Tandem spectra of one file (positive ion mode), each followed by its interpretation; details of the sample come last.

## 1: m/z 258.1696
Large (over 50%): [58.066 [C3H8N+], 258.170 [precursor]]
Medium (15 to 50%): [123.117 [C9H15+ (C4H9NO4 lost)]]
Small (up to 15%): [74.097 [C4H12N+ (C9H12O4 lost)], 81.070 [C6H9+ (C7H15NO4 lost)], 95.049 [C6H7O+ (C7H17NO3 lost)], 95.086 [C7H11+ (C6H13NO4 lost)], 99.044, 125.060 [C7H9O2+ (C6H15NO2 lost)], 140.068, 140.143, 143.107, 189.043, 231.081]
Assignment: The ion is C13H24NO4+. It comes off at 1.0 min.

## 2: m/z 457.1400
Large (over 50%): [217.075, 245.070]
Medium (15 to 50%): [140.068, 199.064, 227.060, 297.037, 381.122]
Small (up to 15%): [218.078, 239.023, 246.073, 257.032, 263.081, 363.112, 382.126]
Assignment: Unassigned. It comes off at 1.0 min.

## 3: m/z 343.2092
Large (over 50%): [183.099 [C8H16NaO3+ (C8H16O3 lost)]]
Medium (15 to 50%): [105.034 [C7H5O+], 163.075 [C10H11O2+ (C6H21NaO4 lost)]]
Small (up to 15%): [106.037, 158.002, 164.079, 184.103]
Assignment: The ion is C16H32NaO6+. It comes off at 1.1 min.

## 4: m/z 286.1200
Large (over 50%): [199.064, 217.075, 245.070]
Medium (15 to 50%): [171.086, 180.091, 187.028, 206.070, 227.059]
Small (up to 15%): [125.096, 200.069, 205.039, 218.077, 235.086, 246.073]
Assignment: No confident match or formula. It comes off at 1.1 min.

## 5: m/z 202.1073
Large (over 50%): [167.070 [C9H11O3+ (H2O + NH3 lost)], 185.081 [C9H13O4+ (NH3 lost)]]
Medium (15 to 50%): [55.055 [C4H7+ (C5H9NO4 lost)], 83.049 [C5H7O+ (C4H9NO3 lost)], 84.960, 99.044 [C5H7O2+ (C4H9NO2 lost)], 101.060 [C5H9O2+ (C4H7NO2 lost)], 111.044 [C6H7O2+ (C3H9NO2 lost)], 121.065 [C8H9O+ (CH7NO3 lost)], 125.060 [C7H9O2+ (C2H7NO2 lost)], 129.055 [C6H9O3+ (C3H7NO lost)], 139.075 [C8H11O2+ (CH5NO2 lost)], 149.060 [C9H9O2+ (2 H2O + NH3 lost)]]
Small (up to 15%): [71.049 [C4H7O+ (C5H9NO3 lost)]]
Assignment: The ion is C9H16NO4+. It comes off at 1.2 min.

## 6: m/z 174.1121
Large (over 50%): [93.070 [C7H9+ (CH7NO3 lost)], 97.065 [C6H9O+ (C2H7NO2 lost)], 139.075 [C8H11O2+ (H2O + NH3 lost)], 150.014, 151.076, 157.086 [C8H13O3+ (NH3 lost)]]
Medium (15 to 50%): [81.070 [C6H9+ (C2H7NO3 lost)], 87.044 [C4H7O2+ (C4H9NO lost)], 109.065 [C7H9O+ (CH7NO2 lost)], 111.080 [C7H11O+ (CH5NO2 lost)], 122.019, 127.075 [C7H11O2+ (CH5NO lost)], 137.060, 155.107]
Assignment: Ion C8H16NO3+, likely [M+NH4]+ of C8H12O3; structure open. It comes off at 1.2 min.

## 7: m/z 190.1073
Large (over 50%): [127.076 [C7H11O2+ (CH5NO2 lost)], 137.060 [C8H9O2+ (2 H2O + NH3 lost)], 139.982, 167.977, 173.081 [C8H13O4+ (NH3 lost)]]
Medium (15 to 50%): [69.070 [C5H9+ (C3H7NO4 lost)], 71.050 [C4H7O+ (C4H9NO3 lost)], 84.960, 93.070 [C7H9+ (CH7NO4 lost)], 97.101 [C7H13+ (CH3NO4 lost)], 99.044 [C5H7O2+ (C3H9NO2 lost)], 109.065 [C7H9O+ (CH7NO3 lost)], 116.966, 155.070 [C8H11O3+ (H2O + NH3 lost)]]
Assignment: Ion C8H16NO4+, likely [M+NH4]+ of C8H12O4; structure open. It comes off at 1.2 min.

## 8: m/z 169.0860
Large (over 50%): [109.065 [C7H9O+ (C2H4O2 lost)], 123.081 [C8H11O+ (CH2O2 lost)], 133.065 [C9H9O+ (2 H2O lost)], 141.055 [C7H9O3+ (C2H4 lost)], 151.076 [C9H11O2+ (H2O lost)]]
Medium (15 to 50%): [55.055 [C4H7+ (C5H6O3 lost)], 81.070 [C6H9+ (C3H4O3 lost)], 84.960, 95.086 [C7H11+ (C2H2O3 lost)], 101.060 [C5H9O2+ (C4H4O lost)], 105.070 [C8H9+ (CH2O2 + H2O lost)], 109.029 [C6H5O2+ (C3H8O lost)], 125.060 [C7H9O2+ (C2H4O lost)], 169.086 [precursor]]
Assignment: The ion is C9H13O3+. It comes off at 1.3 min.

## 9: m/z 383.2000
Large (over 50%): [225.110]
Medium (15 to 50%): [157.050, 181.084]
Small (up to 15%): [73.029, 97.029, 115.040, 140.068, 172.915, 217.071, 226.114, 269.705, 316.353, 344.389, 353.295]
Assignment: Unassigned. It comes off at 1.3 min.

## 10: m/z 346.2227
Large (over 50%): [102.091 [C5H12NO+]]
Medium (15 to 50%): [123.117 [C9H15+], 346.223 [precursor]]
Small (up to 15%): [62.060 [C2H8NO+], 81.070 [C6H9+], 84.081, 95.085, 101.024, 103.095, 124.120, 128.107, 145.050 [C6H9O4+], 184.170]
Assignment: Ion C17H32NO6+, likely [M+H]+ of C17H31NO6; structure open. It comes off at 1.3 min.
Candidates for C17H31NO6 [M+H]+, with the chance of each: CC1(C)CC(OC(=O)CCC(=O)OCCO)CC(C)(C)N1CCO (in silico) (16%); CC1(C)CC(OCCOC(=O)CCC(=O)O)CC(C)(C)N1CCO (in silico) (5%); not listed (79%)

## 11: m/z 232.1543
Large (over 50%): [84.960, 95.049 [C6H7O+ (C5H15NO3 lost)], 99.044 [C5H7O2+ (C6H15NO2 lost)], 113.060 [C6H9O2+ (C5H13NO2 lost)], 155.071 [C8H11O3+ (C3H11NO lost)]]
Medium (15 to 50%): [109.065 [C7H9O+ (C4H13NO3 lost)], 127.076 [C7H11O2+ (C4H11NO2 lost)], 151.075 [C9H11O2+ (C2H11NO2 lost)], 158.928, 169.086 [C9H13O3+ (C2H9NO lost)], 179.070, 197.081, 204.933, 215.091]
Assignment: Ion C11H22NO4+, likely [M+NH4]+ of C11H18O4; structure open. It comes off at 1.3 min.

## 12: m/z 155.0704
Large (over 50%): [67.055 [C5H7+ (C3H4O3 lost)], 81.070 [C6H9+ (C2H2O3 lost)], 95.049 [C6H7O+ (C2H4O2 lost)], 109.065 [C7H9O+ (CH2O2 lost)], 111.044 [C6H7O2+ (C2H4O lost)], 113.964]
Medium (15 to 50%): [72.937, 83.049 [C5H7O+ (C3H4O2 lost)], 97.065 [C6H9O+ (C2H2O2 lost)], 99.044 [C5H7O2+ (C3H4O lost)], 127.075 [C7H11O2+ (CO lost)], 131.974, 137.060 [C8H9O2+ (H2O lost)], 155.070 [precursor]]
Assignment: The ion is C8H11O3+. It comes off at 1.4 min.

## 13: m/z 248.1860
Large (over 50%): [85.065 [C5H9O+ (C7H17NO3 lost)], 125.096 [C8H13O+ (C4H13NO3 lost)], 167.107 [C10H15O2+ (C2H11NO2 lost)], 195.102]
Medium (15 to 50%): [81.070 [C6H9+ (C6H17NO4 lost)], 107.085 [C8H11+ (C4H15NO4 lost)], 109.065 [C7H9O+ (C5H17NO3 lost)], 121.101 [C9H13+ (C3H13NO4 lost)], 124.087, 149.096 [C10H13O+ (C2H13NO3 lost)], 153.091 [C9H13O2+ (C3H13NO2 lost)], 161.096, 185.118 [C10H17O3+ (C2H9NO lost)], 213.113]
Assignment: Ion C12H26NO4+, likely [M+NH4]+ of C12H22O4; structure open. It comes off at 1.4 min.

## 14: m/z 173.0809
Large (over 50%): [109.065 [C7H9O+ (CH2O2 + H2O lost)], 137.060 [C8H9O2+ (2 H2O lost)]]
Medium (15 to 50%): [81.070 [C6H9+ (C2H4O4 lost)], 97.065 [C6H9O+ (C2H4O3 lost)], 111.044 [C6H7O2+ (C2H6O2 lost)], 127.075 [C7H11O2+ (CH2O2 lost)], 150.014, 155.070 [C8H11O3+ (H2O lost)], 173.081 [precursor]]
Small (up to 15%): [93.070 [C7H9+ (CH4O4 lost)], 95.049 [C6H7O+ (C2H6O3 lost)], 99.044 [C5H7O2+ (C3H6O2 lost)], 138.063, 148.977]
Assignment: The ion is C8H13O4+. It comes off at 1.4 min.

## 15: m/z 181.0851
Large (over 50%): [93.070 [C7H9+ (C3H4O3 lost)], 95.049 [C6H7O+ (C4H6O2 lost)], 121.065 [C8H9O+ (C2H4O2 lost)], 123.044 [C7H7O2+ (C3H6O lost)], 135.080 [C9H11O+ (CH2O2 lost)], 137.018, 163.076 [C10H11O2+ (H2O lost)], 168.036, 181.085 [precursor]]
Medium (15 to 50%): [56.965, 83.049 [C5H7O+ (C5H6O2 lost)], 99.044 [C5H7O2+ (C5H6O lost)], 107.086 [C8H11+ (C2H2O3 lost)], 159.031]
Assignment: The ion is C10H13O3+. It comes off at 1.4 min.

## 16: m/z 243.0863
Large (over 50%): [140.047 [C7H8O3+•], 155.070 [C8H11O3+ (C3H4O3 lost)], 181.050 [C9H9O4+ (C2H6O2 lost)]]
Medium (15 to 50%): [165.055 [C9H9O3+ (C2H6O3 lost)], 193.050 [C10H9O4+ (CH6O2 lost)], 207.065 [C11H11O4+ (2 H2O lost)], 225.076 [C11H13O5+ (H2O lost)]]
Small (up to 15%): [102.091, 123.044 [C7H7O2+ (C4H8O4 lost)], 137.060 [C8H9O2+ (C3H6O4 lost)], 179.070 [C10H11O3+ (CH2O2 + H2O lost)], 193.139, 195.065 [C10H11O4+ (CH4O2 lost)], 243.086 [precursor]]
Assignment: Ion C11H15O6+, likely [M+H]+ of C11H14O6; structure open. Class: Organooxygen compounds. It comes off at 1.4 min.
Candidates for C11H14O6 [M+H]+, with the chance of each: 2,3-dihydroxy-1-(4-hydroxy-3,5-dimethoxyphenyl)propan-1-one, COc1cc(C(=O)C(O)CO)cc(OC)c1O (48%); methyl 2-hydroxy-2-(4-hydroxy-3,5-dimethoxyphenyl)acetate, COC(=O)C(O)c1cc(OC)c(O)c(OC)c1 (4%); not listed (48%)

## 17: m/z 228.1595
Large (over 50%): [123.080 [C8H11O+ (C4H11NO2 lost)], 165.091 [C10H13O2+ (C2H9NO lost)]]
Medium (15 to 50%): [109.065 [C7H9O+ (C5H13NO2 lost)], 151.076 [C9H11O2+ (C3H11NO lost)], 185.049, 203.059]
Small (up to 15%): [95.049 [C6H7O+ (C6H15NO2 lost)], 95.085 [C7H11+ (C5H11NO3 lost)], 99.044 [C5H7O2+ (C7H15NO lost)], 100.112, 107.085 [C8H11+ (C4H11NO3 lost)], 109.101 [C8H13+ (C4H9NO3 lost)], 124.083, 155.071 [C8H11O3+ (C4H11N lost)]]
Assignment: Ion C12H22NO3+, likely [M+NH4]+ of C12H18O3; structure open. It comes off at 1.4 min.

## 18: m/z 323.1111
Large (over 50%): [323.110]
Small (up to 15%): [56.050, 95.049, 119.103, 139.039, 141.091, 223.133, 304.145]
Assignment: Unknown. It comes off at 1.4 min.

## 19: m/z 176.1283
Large (over 50%): [141.091 [C8H13O2+ (H2O + NH3 lost)]]
Medium (15 to 50%): [97.065 [C6H9O+ (C2H9NO2 lost)], 123.080 [C8H11O+ (2 H2O + NH3 lost)]]
Small (up to 15%): [81.070 [C6H9+ (C2H9NO3 lost)], 85.029 [C4H5O2+ (C4H13NO lost)], 95.086 [C7H11+ (CH7NO3 lost)], 99.081, 106.992, 125.003, 128.951, 135.945, 142.094, 146.961, 159.102]
Assignment: Ion C8H18NO3+, likely [M+NH4]+ of C8H14O3; structure open. It comes off at 1.4 min.
Candidates for C8H14O3 [M+NH4]+, with the chance of each: 5-ethyl-5-[(1R)-1-hydroxyethyl]oxolan-2-one, CCC1(C(C)O)CCC(=O)O1 (5%); 4-ethyl-5-oxohexanoic acid, CCC(CCC(=O)O)C(C)=O (5%); 6-(1-hydroxyethyl)-5-methyloxan-2-one, CC(O)C1OC(=O)CCC1C (4%); not listed (86%)

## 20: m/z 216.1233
Large (over 50%): [99.044 [C5H7O2+ (C5H11NO2 lost)], 181.086 [C10H13O3+ (H2O + NH3 lost)]]
Medium (15 to 50%): [93.070 [C7H9+ (C3H9NO4 lost)], 95.049 [C6H7O+ (C4H11NO3 lost)], 111.080 [C7H11O+ (C3H7NO3 lost)], 135.081 [C9H11O+ (CH7NO3 lost)], 139.075 [C8H11O2+ (C2H7NO2 lost)], 153.091 [C9H13O2+ (CH5NO2 lost)], 163.076 [C10H11O2+ (2 H2O + NH3 lost)], 199.097 [C10H15O4+ (NH3 lost)]]
Small (up to 15%): [97.065 [C6H9O+ (C4H9NO3 lost)], 107.086 [C8H11+ (C2H7NO4 lost)], 109.065 [C7H9O+ (C3H9NO3 lost)], 121.065 [C8H9O+ (C2H9NO3 lost)]]
Assignment: The ion is C10H18NO4+. It comes off at 1.5 min.

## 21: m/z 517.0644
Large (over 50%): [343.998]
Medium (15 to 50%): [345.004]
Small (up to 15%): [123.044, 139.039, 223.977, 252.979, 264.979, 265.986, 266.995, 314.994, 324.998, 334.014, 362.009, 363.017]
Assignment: Not annotated. It comes off at 1.5 min.

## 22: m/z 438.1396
Large (over 50%): [123.044 [C7H7O2+], 289.070 [C15H13O6+ (C5H11NO4 lost)]]
Medium (15 to 50%): [139.039 [C7H7O3+], 163.039 [C9H7O3+], 290.074]
Small (up to 15%): [124.048, 151.039 [C8H7O3+], 159.044 [C10H7O2+], 167.071 [C9H11O3+], 177.055 [C10H9O3+], 187.039 [C11H7O3+], 223.095, 239.126, 271.059]
Assignment: Ion C20H24NO10+, likely [M+NH4]+ of C20H20O10; structure open. Class: Flavonoids. It comes off at 1.5 min.

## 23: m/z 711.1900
Large (over 50%): [127.039 [C6H7O3+], 139.039 [C7H7O3+], 163.039 [C9H7O3+]]
Medium (15 to 50%): [123.044 [C7H7O2+], 135.044 [C8H7O2+], 247.060 [C13H11O5+], 259.061 [C14H11O5+], 271.058, 275.054 [C14H11O6+], 287.054 [C15H11O6+], 289.071 [C15H13O6+], 291.086 [C15H15O6+], 409.092 [C22H17O8+]]
Small (up to 15%): [301.069 [C16H13O6+]]
Assignment: Ion C35H35O16+, likely [M+H]+ of C35H34O16; structure open. Class: Flavonoids. It comes off at 1.6 min.
Candidates for C35H34O16 [M+H]+, with the chance of each: Oc1cc(O)c2c(c1)OC(c1ccc(O)c(O)c1)C(OC1OCC(O)C(O)C1O)C2c1c(O)cc(O)c2c1OC(c1ccc(O)c(O)c1)C(O)C2 (in silico) (16%); Oc1cc(O)c2c(c1)OC(c1ccc(O)c(O)c1)C(O)C2c1c(OC2OCC(O)C(O)C2O)cc(O)c2c1OC(c1ccc(O)c(O)c1)C(O)C2 (6%); not listed (78%)

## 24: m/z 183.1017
Large (over 50%): [99.044 [C5H7O2+ (C5H8O lost)], 123.080 [C8H11O+ (C2H4O2 lost)], 125.060 [C7H9O2+ (C3H6O lost)], 137.096 [C9H13O+ (CH2O2 lost)], 165.091 [C10H13O2+ (H2O lost)], 183.102 [precursor]]
Medium (15 to 50%): [93.070 [C7H9+ (C3H6O3 lost)], 95.086 [C7H11+ (C3H4O3 lost)], 97.065 [C6H9O+ (C4H6O2 lost)], 119.086 [C9H11+ (CH2O2 + H2O lost)], 147.080 [C10H11O+ (2 H2O lost)], 155.107 [C9H15O2+ (CO lost)]]
Small (up to 15%): [71.049 [C4H7O+ (C6H8O2 lost)], 127.075 [C7H11O2+ (C3H4O lost)]]
Assignment: The ion is C10H15O3+. It comes off at 1.6 min.

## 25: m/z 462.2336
Large (over 50%): [265.143 [C15H21O4+ (C6H15NO6 lost)]]
Medium (15 to 50%): [247.133 [C15H19O3+], 266.147]
Small (up to 15%): [135.080 [C9H11O+], 161.096 [C11H13O+], 165.091 [C10H13O2+], 175.075 [C11H11O2+], 175.112 [C12H15O+], 187.112 [C13H15O+], 201.128 [C14H17O+], 203.107 [C13H15O2+], 211.112 [C15H15O+], 217.123 [C14H17O2+], 229.123 [C15H17O2+]]
Assignment: Ion C21H36NO10+, likely [M+NH4]+ of C21H32O10; structure open. Class: Prenol lipids. It comes off at 1.6 min.
Candidates for C21H32O10 [M+NH4]+, with the chance of each: dihydrophaseic acid 4-O-glucoside, CC(C=CC1(O)C2(C)COC1(C)CC(OC1OC(CO)C(O)C(O)C1O)C2)=CC(=O)O (28%); CC1C2(OC3OC(CO)C(O)C(O)C3O)CC34CC(=O)OC3(CC(O)C4C)C1(C)CO2 (5%); not listed (67%)

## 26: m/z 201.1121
Large (over 50%): [99.044 [C5H7O2+ (C5H10O2 lost)], 183.102 [C10H15O3+ (H2O lost)]]
Medium (15 to 50%): [123.080 [C8H11O+ (C2H6O3 lost)], 125.060 [C7H9O2+ (C3H8O2 lost)], 127.075 [C7H11O2+ (C3H6O2 lost)], 137.096 [C9H13O+ (CH2O2 + H2O lost)], 155.107 [C9H15O2+ (CH2O2 lost)], 165.091 [C10H13O2+ (2 H2O lost)]]
Small (up to 15%): [71.049 [C4H7O+ (C6H10O3 lost)], 93.070 [C7H9+ (C3H8O4 lost)], 95.086 [C7H11+ (C3H6O4 lost)], 119.086 [C9H11+ (CH6O4 lost)], 141.091 [C8H13O2+ (C2H4O2 lost)], 184.105]
Assignment: The ion is C10H17O4+. It comes off at 1.6 min.

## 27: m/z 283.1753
Large (over 50%): [89.060 [C4H9O2+ (piece *CCOCCO)]]
Medium (15 to 50%): [133.086 [C6H13O3+ (piece *CCOCCOCCO)], 265.141]
Small (up to 15%): [87.044 [C4H7O2+ (C8H20O5 lost)], 90.063, 99.044, 107.070, 134.089, 177.112 [C8H17O4+ (piece *CCOCCOCCOCCO)], 195.123 [C8H19O5+ (piece *OCCOCCOCCOCCO)], 225.110, 239.149 [C10H23O6+ (C2H4O lost)], 266.145, 283.175 [precursor]]
Assignment: [M+H]+, C12H26O7, OCCOCCOCCOCCOCCOCCO, Hexaethylene glycol [level 2]. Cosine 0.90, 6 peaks. It comes off at 1.6 min.

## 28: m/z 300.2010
Large (over 50%): [89.060 [C4H9O2+ (piece *CCOCCO)], 133.086 [C6H13O3+ (piece *CCOCCOCCO)]]
Medium (15 to 50%): [177.112, 283.175 [C12H27O7+ (NH3 lost)]]
Small (up to 15%): [87.044, 90.063, 107.070, 134.089, 178.116, 195.123, 239.149, 251.126, 281.136, 284.178]
Assignment: C12H26O7, seen as [M+NH4]+; assigned to Hexaethylene glycol, OCCOCCOCCOCCOCCOCCO. Class: Organooxygen compounds. It comes off at 1.6 min.
Candidates for C12H26O7 [M+NH4]+, with the chance of each: Hexaethylene glycol, OCCOCCOCCOCCOCCOCCO (94%); not listed (6%)

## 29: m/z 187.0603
Large (over 50%): [155.034 [C7H7O4+ (CH4O lost)]]
Medium (15 to 50%): [127.039 [C6H7O3+ (C2H4O2 lost)], 141.055 [C7H9O3+ (CH2O2 lost)], 151.076, 169.086]
Small (up to 15%): [81.070 [C6H9+ (C2H2O5 lost)], 109.029 [C6H5O2+ (C2H6O3 lost)], 109.065 [C7H9O+ (CH2O4 lost)], 111.044 [C6H7O2+ (C2H4O3 lost)], 123.081, 129.091, 156.037, 170.154, 187.060 [precursor]]
Assignment: Ion C8H11O5+, likely [M+H]+ of C8H10O5; structure open. It comes off at 1.6 min.
Candidates for C8H10O5 [M+H]+, with the chance of each: 5,6-dimethoxybenzene-1,2,4-triol, COc1c(O)cc(O)c(O)c1OC (8%); 3,6-dimethoxybenzene-1,2,4-triol, COc1cc(O)c(OC)c(O)c1O (in silico) (7%); 2,4-dimethoxybenzene-1,3,5-triol, COc1c(O)cc(O)c(OC)c1O (4%); 4R-Talactone B, COC(=O)CC1=C(O)C(=O)OC1C (4%); not listed (77%)

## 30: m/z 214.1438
Large (over 50%): [81.070 [C6H9+ (C5H11NO3 lost)], 95.049 [C6H7O+ (C5H13NO2 lost)], 95.086 [C7H11+ (C4H9NO3 lost)], 109.065 [C7H9O+ (C4H11NO2 lost)], 127.112 [C8H15O+ (C3H5NO2 lost)], 139.039, 151.039, 153.091 [C9H13O2+ (C2H7NO lost)], 183.031, 197.012]
Medium (15 to 50%): [135.080 [C9H11O+ (C2H9NO2 lost)], 155.107 [C9H15O2+ (C2H5NO lost)], 174.026, 179.107 [C11H15O2+ (H2O + NH3 lost)]]
Assignment: Ion C11H20NO3+, likely [M+NH4]+ of C11H16O3; structure open. It comes off at 1.6 min.
Candidates for C11H16O3 [M+NH4]+, with the chance of each: Loliolide, CC1(C)CC(O)CC2(C)OC(=O)C=C12 (6%); 2-hydroxy-4,7-dimethyl-2,3,4,6,7,8-hexahydrochromen-5-one, CC1CC(=O)C2=C(C1)OC(O)CC2C (6%); not listed (88%)

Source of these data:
Sample origin: Homo sapiens
MS platform: Q Exactive
Run details: method: C18 reverse phase, positive ESI, Q Exactive; time: day 0; extract: ethanol-water (9:1); material: arm skin swab
Repository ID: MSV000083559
